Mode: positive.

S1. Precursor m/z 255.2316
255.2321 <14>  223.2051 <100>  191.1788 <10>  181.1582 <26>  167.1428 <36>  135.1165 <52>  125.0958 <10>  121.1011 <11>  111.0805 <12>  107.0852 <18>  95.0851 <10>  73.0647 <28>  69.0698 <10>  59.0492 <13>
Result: Ion formula C16H31O2+; adduct and structure open. Retention time: 13.3 min.
Peak formulas, by exact mass: 59.0492 = C3H7O+; 69.0698 = C5H9+; 73.0647 = C4H9O+; 95.0851 = C7H11+; 107.0852 = C8H11+; 111.0805 = C7H11O+; 121.1011 = C9H13+; 125.0958 = C8H13O+; 135.1165 = C10H15+; 167.1428 = C11H19O+ loss of C5H12O; 181.1582 = C12H21O+ loss of C4H10O; 191.1788 = C14H23+ loss of C2H8O2; 223.2051 = C15H27O+ loss of CH4O; 255.2321 = precursor

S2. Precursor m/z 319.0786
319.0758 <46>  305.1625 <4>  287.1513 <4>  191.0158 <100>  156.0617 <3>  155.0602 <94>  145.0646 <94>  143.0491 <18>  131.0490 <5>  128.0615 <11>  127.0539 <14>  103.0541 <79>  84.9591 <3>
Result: Ion C20H15O2S+, likely [M+H]+ of C20H14O2S; structure open. Class: Naphthalenes. Retention time: 13.4 min.
Peak formulas, by exact mass: 103.0541 = C8H7+; 127.0539 = C10H7+; 128.0615 = C10H8+•; 131.0490 = C9H7O+; 143.0491 = C10H7O+; 145.0646 = C10H9O+; 191.0158 = C10H7O2S+; 319.0758 = precursor
Candidates for C20H14O2S [M+H]+, with the chance of each: 2-naphthalen-2-ylsulfonylnaphthalene, O=S(=O)(c1ccc2ccccc2c1)c1ccc2ccccc2c1: 24%; 2-naphthalen-1-ylsulfonylnaphthalene, O=S(=O)(c1ccc2ccccc2c1)c1cccc2ccccc12: 12%; 1-naphthalen-1-ylsulfonylnaphthalene, O=S(=O)(c1cccc2ccccc12)c1cccc2ccccc12: 7%; something else: 57%

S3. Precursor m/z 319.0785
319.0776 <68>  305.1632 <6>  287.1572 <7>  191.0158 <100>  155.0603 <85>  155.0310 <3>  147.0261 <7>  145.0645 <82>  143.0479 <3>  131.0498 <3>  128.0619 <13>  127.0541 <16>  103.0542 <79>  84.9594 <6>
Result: Ion C20H15O2S+, likely [M+H]+ of C20H14O2S; structure open. Class: Naphthalenes. Retention time: 13.7 min.
Peak formulas, by exact mass: 103.0542 = C8H7+; 127.0541 = C10H7+; 128.0619 = C10H8+•; 145.0645 = C10H9O+; 147.0261 = C9H7S+; 191.0158 = C10H7O2S+; 319.0776 = precursor
Candidates for C20H14O2S [M+H]+, with the chance of each: 2-naphthalen-2-ylsulfonylnaphthalene, O=S(=O)(c1ccc2ccccc2c1)c1ccc2ccccc2c1: 24%; 2-naphthalen-1-ylsulfonylnaphthalene, O=S(=O)(c1ccc2ccccc2c1)c1cccc2ccccc12: 12%; 1-naphthalen-1-ylsulfonylnaphthalene, O=S(=O)(c1cccc2ccccc12)c1cccc2ccccc12: 7%; something else: 57%

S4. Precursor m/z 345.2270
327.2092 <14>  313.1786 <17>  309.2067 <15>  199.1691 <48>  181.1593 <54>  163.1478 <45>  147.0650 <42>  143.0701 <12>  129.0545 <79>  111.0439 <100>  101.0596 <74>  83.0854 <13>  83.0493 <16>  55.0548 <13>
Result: Ion C18H33O6+, likely [M+H]+ of C18H32O6; structure open. Retention time: 13.7 min.
Peak formulas, by exact mass: 55.0548 = C4H7+; 83.0493 = C5H7O+; 83.0854 = C6H11+; 101.0596 = C5H9O2+; 111.0439 = C6H7O2+; 129.0545 = C6H9O3+; 143.0701 = C7H11O3+; 147.0650 = C6H11O4+; 163.1478 = C12H19+; 181.1593 = C12H21O+; 199.1691 = C12H23O2+; 309.2067 = C18H29O4+ loss of 2 H2O
Candidates for C18H32O6 [M+H]+, with the chance of each: O=C(O)CCCCCCCCCCCOC(=O)CCCCC(=O)O (in silico): 12%; something else: 88%

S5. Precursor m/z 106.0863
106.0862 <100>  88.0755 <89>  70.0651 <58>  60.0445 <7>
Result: Ion formula C4H12NO2+; adduct and structure open. Class: Organonitrogen compounds. Possibly formed in the source. Retention time: 13.9 min.
Peak formulas, by exact mass: 60.0445 = C2H6NO+ loss of C2H6O; 70.0651 = C4H8N+ loss of 2 H2O; 88.0755 = C4H10NO+ loss of H2O; 106.0862 = precursor

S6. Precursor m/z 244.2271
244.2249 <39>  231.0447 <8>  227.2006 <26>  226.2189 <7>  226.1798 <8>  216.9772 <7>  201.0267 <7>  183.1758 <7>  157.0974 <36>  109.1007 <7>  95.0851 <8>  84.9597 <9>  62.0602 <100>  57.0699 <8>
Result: [M+H]+ of NAE 12:0, C14H29NO2 (rule-based lipid annotation). Retention time: 14.1 min.
Peak formulas, by exact mass: 57.0699 = C4H9+; 62.0602 = C2H8NO+; 95.0851 = C7H11+; 109.1007 = C8H13+; 227.2006 = C14H27O2+ loss of NH3; 244.2249 = precursor

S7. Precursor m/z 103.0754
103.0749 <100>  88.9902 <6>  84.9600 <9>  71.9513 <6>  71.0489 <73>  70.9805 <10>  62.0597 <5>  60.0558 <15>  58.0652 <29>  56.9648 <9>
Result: Ion C5H11O2+, likely [M+H]+ of C5H10O2; structure open. Retention time: 14.5 min.
Peak formulas, by exact mass: 71.0489 = C4H7O+ loss of CH4O; 103.0749 = precursor
Candidates for C5H10O2 [M+H]+, with the chance of each: Methyl isobutyrate, COC(=O)C(C)C: 45%; Methyl butyrate, CCCC(=O)OC: 10%; something else: 45%

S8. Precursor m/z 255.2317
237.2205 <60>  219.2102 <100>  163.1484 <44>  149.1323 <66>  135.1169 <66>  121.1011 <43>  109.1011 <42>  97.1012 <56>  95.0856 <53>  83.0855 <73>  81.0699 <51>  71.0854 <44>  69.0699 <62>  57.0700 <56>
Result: Ion formula C16H31O2+; adduct and structure open. Class: Fatty Acyls. Retention time: 14.6 min.
Peak formulas, by exact mass: 57.0700 = C4H9+; 69.0699 = C5H9+; 71.0854 = C5H11+; 81.0699 = C6H9+; 83.0855 = C6H11+; 95.0856 = C7H11+; 97.1012 = C7H13+; 109.1011 = C8H13+; 121.1011 = C9H13+; 135.1169 = C10H15+; 219.2102 = C16H27+ loss of 2 H2O; 237.2205 = C16H29O+ loss of H2O

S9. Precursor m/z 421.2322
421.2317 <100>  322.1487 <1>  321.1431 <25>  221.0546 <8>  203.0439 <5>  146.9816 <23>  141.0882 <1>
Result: Ion C18H39NaO7P+, likely [M+Na]+ of C18H39O7P; structure open. Class: Organic phosphoric acids and derivatives. Retention time: 14.7 min.
Peak formulas, by exact mass: 141.0882 = C6H14NaO2+; 146.9816 = C2H5NaO4P+; 203.0439 = C6H13NaO4P+; 221.0546 = C6H15NaO5P+; 321.1431 = C12H27NaO6P+; 421.2317 = precursor
Candidates for C18H39O7P [M+Na]+, with the chance of each: Tri(butoxyethyl)phosphate, CCCCOCCOP(=O)(OCCOCCCC)OCCOCCCC: 17%; something else: 83%

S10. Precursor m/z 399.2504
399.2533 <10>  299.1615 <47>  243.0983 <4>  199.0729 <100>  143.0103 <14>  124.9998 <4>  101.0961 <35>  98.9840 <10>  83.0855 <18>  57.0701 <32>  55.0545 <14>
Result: C18H39O7P, seen as [M+H]+; assigned to Tri(butoxyethyl)phosphate, CCCCOCCOP(=O)(OCCOCCCC)OCCOCCCC. Class: Organic phosphoric acids and derivatives. Retention time: 14.7 min.
Peak formulas, by exact mass: 55.0545 = C4H7+; 57.0701 = C4H9+ (piece *CCCC); 83.0855 = C6H11+; 98.9840 = H4O4P+; 101.0961 = C6H13O+ (piece *CCOCCCC); 143.0103 = C2H8O5P+; 199.0729 = C6H16O5P+; 299.1615 = C12H28O6P+ (piece *OP(=O)(OCCOCCCC)OCCOCCCC); 399.2533 = precursor
Candidates for C18H39O7P [M+H]+, with the chance of each: Tri(butoxyethyl)phosphate, CCCCOCCOP(=O)(OCCOCCCC)OCCOCCCC: 97%; something else: 3%

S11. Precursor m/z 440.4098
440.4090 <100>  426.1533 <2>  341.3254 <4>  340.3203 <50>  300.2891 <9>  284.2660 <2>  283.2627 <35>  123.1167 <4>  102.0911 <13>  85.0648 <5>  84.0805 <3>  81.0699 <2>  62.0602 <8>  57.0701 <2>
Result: Ion C27H54NO3+, likely [M+H]+ of C27H53NO3; structure open. Class: Fatty Acyls. Retention time: 14.8 min.
Peak formulas, by exact mass: 57.0701 = C4H9+; 62.0602 = C2H8NO+; 81.0699 = C6H9+; 84.0805 = C5H10N+; 85.0648 = C5H9O+; 102.0911 = C5H12NO+; 123.1167 = C9H15+; 283.2627 = C18H35O2+; 300.2891 = C18H38NO2+; 340.3203 = C21H42NO2+; 440.4090 = precursor
Candidates for C27H53NO3 [M+H]+, with the chance of each: CCCCCCCCCCCCCCCC(=O)OCCN1C(C)(C)CC(O)CC1(C)C (in silico): 20%; something else: 80%

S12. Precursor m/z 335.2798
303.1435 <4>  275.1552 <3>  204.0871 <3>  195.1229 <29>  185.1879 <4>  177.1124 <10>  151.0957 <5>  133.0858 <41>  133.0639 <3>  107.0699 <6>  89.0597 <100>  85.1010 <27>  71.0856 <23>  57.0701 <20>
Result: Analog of 3,6,9,12-Tetraoxatetracosan-1-ol (CCCCCCCCCCCCOCCOCCOCCOCCO); mass difference -28.0313, -C2H4. (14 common, 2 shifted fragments) Formula C18H38O5, [M+H]+. Suggests C2H4 fewer (chain two carbons shorter). The link is tentative. Retention time: 14.9 min.
Peak formulas, by exact mass: 57.0701 = C4H9+; 71.0856 = C5H11+; 85.1010 = C6H13+; 107.0699 = C4H11O3+; 151.0957 = C6H15O4+; 195.1229 = C8H19O5+

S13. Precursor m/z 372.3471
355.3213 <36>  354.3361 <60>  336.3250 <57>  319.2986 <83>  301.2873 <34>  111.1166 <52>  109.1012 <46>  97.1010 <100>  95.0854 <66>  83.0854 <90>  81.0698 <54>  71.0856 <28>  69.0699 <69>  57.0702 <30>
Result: Ion formula C22H46NO3+; adduct and structure open. Retention time: 14.9 min.
Peak formulas, by exact mass: 57.0702 = C4H9+; 69.0699 = C5H9+; 71.0856 = C5H11+; 81.0698 = C6H9+; 83.0854 = C6H11+; 95.0854 = C7H11+; 97.1010 = C7H13+; 109.1012 = C8H13+; 111.1166 = C8H15+; 319.2986 = C22H39O+ loss of 2 H2O + NH3; 336.3250 = C22H42NO+ loss of 2 H2O; 354.3361 = C22H44NO2+ loss of H2O; 355.3213 = C22H43O3+ loss of NH3

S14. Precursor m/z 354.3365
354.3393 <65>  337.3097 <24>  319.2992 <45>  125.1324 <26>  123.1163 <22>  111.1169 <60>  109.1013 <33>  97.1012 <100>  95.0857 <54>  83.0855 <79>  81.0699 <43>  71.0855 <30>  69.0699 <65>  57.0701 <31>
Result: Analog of FA 22:1 amide; mass difference +15.9949, +O. 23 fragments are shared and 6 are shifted. Ion C22H44NO2+, neutral C22H43NO2. Likely change: an extra oxygen (hydroxylated or oxidized form). The link is tentative. Co-elutes with S13, which gives this ion as a fragment: possibly formed in the source. Retention time: 14.9 min.
Peak formulas, by exact mass: 57.0701 = C4H9+; 69.0699 = C5H9+; 71.0855 = C5H11+; 81.0699 = C6H9+; 83.0855 = C6H11+; 95.0857 = C7H11+; 97.1012 = C7H13+; 109.1013 = C8H13+; 111.1169 = C8H15+; 123.1163 = C9H15+; 125.1324 = C9H17+; 319.2992 = C22H39O+ loss of H2O + NH3; 337.3097 = C22H41O2+ loss of NH3; 354.3393 = precursor

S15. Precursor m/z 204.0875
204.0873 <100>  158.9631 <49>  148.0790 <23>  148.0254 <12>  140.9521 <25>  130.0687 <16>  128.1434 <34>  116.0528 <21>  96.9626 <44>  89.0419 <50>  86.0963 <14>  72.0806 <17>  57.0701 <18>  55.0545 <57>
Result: Ion formula C9H18NS2+; adduct and structure open. This ion alone may not settle the call. Retention time: 15.1 min.
Peak formulas, by exact mass: 55.0545 = C4H7+; 57.0701 = C4H9+; 72.0806 = C4H10N+; 86.0963 = C5H12N+; 89.0419 = C4H9S+; 116.0528 = C5H10NS+ loss of C4H8S; 128.1434 = C8H18N+ loss of CS2; 130.0687 = C6H12NS+ loss of C3H6S; 148.0254 = C5H10NS2+ loss of C4H8; 204.0873 = precursor

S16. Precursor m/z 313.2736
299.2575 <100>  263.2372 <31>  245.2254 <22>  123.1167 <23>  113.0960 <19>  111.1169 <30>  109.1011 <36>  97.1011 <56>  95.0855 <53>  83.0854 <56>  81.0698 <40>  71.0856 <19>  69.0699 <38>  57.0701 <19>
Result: Ion formula C19H37O3+; adduct and structure open. Class: Fatty Acyls. Retention time: 15.3 min.
Peak formulas, by exact mass: 57.0701 = C4H9+; 69.0699 = C5H9+; 71.0856 = C5H11+; 81.0698 = C6H9+; 83.0854 = C6H11+; 95.0855 = C7H11+; 97.1011 = C7H13+; 109.1011 = C8H13+; 111.1169 = C8H15+; 113.0960 = C7H13O+; 123.1167 = C9H15+; 245.2254 = C18H29+ loss of CH8O3; 263.2372 = C18H31O+ loss of CH6O2; 299.2575 = C18H35O3+ loss of CH2

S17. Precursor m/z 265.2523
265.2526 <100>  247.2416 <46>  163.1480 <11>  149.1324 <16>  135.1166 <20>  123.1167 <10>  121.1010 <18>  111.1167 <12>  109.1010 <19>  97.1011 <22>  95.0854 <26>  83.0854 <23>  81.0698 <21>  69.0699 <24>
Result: Ion formula C18H33O+; adduct and structure open. Class: Fatty Acyls. Retention time: 15.4 min.
Peak formulas, by exact mass: 69.0699 = C5H9+; 81.0698 = C6H9+; 83.0854 = C6H11+; 95.0854 = C7H11+; 97.1011 = C7H13+; 109.1010 = C8H13+; 111.1167 = C8H15+; 121.1010 = C9H13+; 123.1167 = C9H15+; 135.1166 = C10H15+; 149.1324 = C11H17+; 163.1480 = C12H19+; 247.2416 = C18H31+ loss of H2O; 265.2526 = precursor

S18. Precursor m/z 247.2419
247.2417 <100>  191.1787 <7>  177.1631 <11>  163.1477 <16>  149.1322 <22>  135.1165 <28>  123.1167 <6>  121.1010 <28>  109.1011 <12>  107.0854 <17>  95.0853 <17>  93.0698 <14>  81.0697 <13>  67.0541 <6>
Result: Ion formula C18H31+; adduct and structure open. Retention time: 15.4 min.
Peak formulas, by exact mass: 67.0541 = C5H7+; 81.0697 = C6H9+; 93.0698 = C7H9+; 95.0853 = C7H11+; 107.0854 = C8H11+; 109.1011 = C8H13+; 121.1010 = C9H13+; 123.1167 = C9H15+; 135.1165 = C10H15+; 149.1322 = C11H17+ loss of C7H14; 163.1477 = C12H19+ loss of C6H12; 177.1631 = C13H21+ loss of C5H10; 191.1787 = C14H23+ loss of C4H8; 247.2417 = precursor

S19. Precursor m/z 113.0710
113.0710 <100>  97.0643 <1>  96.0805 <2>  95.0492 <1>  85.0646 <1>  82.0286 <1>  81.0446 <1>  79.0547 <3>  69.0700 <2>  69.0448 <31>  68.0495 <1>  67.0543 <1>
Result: Ion formula C5H9N2O+; adduct and structure open. Possibly formed in the source. Retention time: 15.4 min.
Peak formulas, by exact mass: 68.0495 = C4H6N+ loss of CH3NO; 69.0448 = C3H5N2+ loss of C2H4O; 81.0446 = C4H5N2+ loss of CH4O; 82.0286 = C4H4NO+ loss of CH5N; 113.0710 = precursor

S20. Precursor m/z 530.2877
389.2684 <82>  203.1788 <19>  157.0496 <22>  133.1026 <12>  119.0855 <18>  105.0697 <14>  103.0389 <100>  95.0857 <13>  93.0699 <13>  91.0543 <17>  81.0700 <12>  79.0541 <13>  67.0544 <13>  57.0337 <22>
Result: Ion formula C26H45NO8P+; adduct and structure open. Class: Glycerophospholipids. Retention time: 15.5 min.
Peak formulas, by exact mass: 57.0337 = C3H5O+; 67.0544 = C5H7+; 79.0541 = C6H7+; 81.0700 = C6H9+; 91.0543 = C7H7+; 93.0699 = C7H9+; 95.0857 = C7H11+; 103.0389 = C4H7O3+; 105.0697 = C8H9+; 119.0855 = C9H11+; 157.0496 = C7H9O4+; 203.1788 = C15H23+; 389.2684 = C24H37O4+

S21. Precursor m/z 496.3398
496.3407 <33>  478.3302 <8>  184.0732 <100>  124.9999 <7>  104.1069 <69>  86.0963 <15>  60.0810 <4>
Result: Lipid: LPC 16:0 (C24H50NO7P, [M+H]+). Retention time: 15.6 min.
Peak formulas, by exact mass: 60.0810 = C3H10N+; 86.0963 = C5H12N+; 104.1069 = C5H14NO+; 124.9999 = C2H6O4P+; 184.0732 = C5H15NO4P+; 496.3407 = precursor

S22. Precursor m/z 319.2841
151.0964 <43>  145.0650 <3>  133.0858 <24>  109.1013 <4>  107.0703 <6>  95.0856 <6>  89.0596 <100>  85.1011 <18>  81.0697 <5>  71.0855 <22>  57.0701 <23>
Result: Putatively Triethylene Glycol Monododecyl Ether (C18H38O4, [M+H]+): CCCCCCCCCCCCOCCOCCOCCO Chain isomers are possible. Retention time: 15.7 min.
Peak formulas, by exact mass: 57.0701 = C4H9+; 71.0855 = C5H11+; 85.1011 = C6H13+; 107.0703 = C4H11O3+; 151.0964 = C6H15O4+

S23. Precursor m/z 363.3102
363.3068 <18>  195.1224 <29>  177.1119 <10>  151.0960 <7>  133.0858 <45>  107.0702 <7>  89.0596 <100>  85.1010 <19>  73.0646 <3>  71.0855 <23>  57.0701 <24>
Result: Level 2: 3,6,9,12-Tetraoxatetracosan-1-ol | C20H42O5 | [M+H]+ | CCCCCCCCCCCCOCCOCCOCCOCCO Chain, branch and double-bond positions are not determined. Retention time: 15.7 min.
Peak formulas, by exact mass: 57.0701 = C4H9+; 71.0855 = C5H11+; 73.0646 = C4H9O+; 85.1010 = C6H13+; 107.0702 = C4H11O3+; 151.0960 = C6H15O4+; 195.1224 = C8H19O5+; 363.3068 = precursor

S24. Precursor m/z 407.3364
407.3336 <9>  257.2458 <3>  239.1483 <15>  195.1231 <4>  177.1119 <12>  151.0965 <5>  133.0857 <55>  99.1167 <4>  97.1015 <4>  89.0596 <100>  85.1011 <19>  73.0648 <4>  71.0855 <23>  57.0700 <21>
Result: Level 2: Laureth-5 | C22H46O6 | [M+H]+ | CCCCCCCCCCCCOCCOCCOCCOCCOCCO Branching and double-bond position are not determined by this spectrum. Class: Organooxygen compounds. Retention time: 15.7 min.
Peak formulas, by exact mass: 57.0700 = C4H9+; 71.0855 = C5H11+; 73.0648 = C4H9O+; 85.1011 = C6H13+; 97.1015 = C7H13+; 99.1167 = C7H15+; 151.0965 = C6H15O4+; 195.1231 = C8H19O5+; 239.1483 = C10H23O6+; 407.3336 = precursor

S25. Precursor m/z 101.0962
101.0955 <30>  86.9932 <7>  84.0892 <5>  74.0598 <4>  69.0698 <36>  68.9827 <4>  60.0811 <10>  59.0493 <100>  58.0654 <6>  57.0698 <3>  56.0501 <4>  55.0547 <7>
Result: Ion formula C6H13O+; adduct and structure open. Class: Organooxygen compounds. Retention time: 16.0 min.
Peak formulas, by exact mass: 55.0547 = C4H7+ loss of C2H6O; 59.0493 = C3H7O+ loss of C3H6; 69.0698 = C5H9+ loss of CH4O; 101.0955 = precursor

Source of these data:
Source: Mus musculus
Instrument: Q Exactive HF
Material: pancreatic islets
Title: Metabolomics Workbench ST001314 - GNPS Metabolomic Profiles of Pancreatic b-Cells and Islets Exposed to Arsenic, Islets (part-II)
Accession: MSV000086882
